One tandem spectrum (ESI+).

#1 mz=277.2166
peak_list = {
    133.1016: (15, "C10H13+ loss of C8H16O2"),
    148.1176: 15,
    161.0963: (20, "C11H13O+ loss of C7H16O"),
    189.1268: (100, "C13H17O+ loss of C5H12O"),
    190.1288: 29,
    203.1423: (25, "C14H19O+ loss of C4H10O"),
    215.1832: 11,
    241.1977: 14,
    259.2067: (30, "C18H27O+ loss of H2O"),
    260.2120: 12
}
Ion formula C18H29O2+; adduct and structure open. RT = 7.4 min.
Possible structures for C18H28O2 [M+H]+ (probability): 23% Bolandiol, CC12CCC3C4CCC(O)C=C4CCC3C1CCC2O; 8% CC1(C)CC(=O)C2=C(C1)CC1(C)CC(C)(C)CC2(O)C1; 6% Plakolide A, C=C1CC(C)(C=CC=CCCCCCCCC)OC1=O; 63% none of these

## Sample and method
Study organism: Homo sapiens
Instrument: maXis
Sample metadata: material: personal beauty product; method: UPLC-Q-TOF maXis positive mode
Study: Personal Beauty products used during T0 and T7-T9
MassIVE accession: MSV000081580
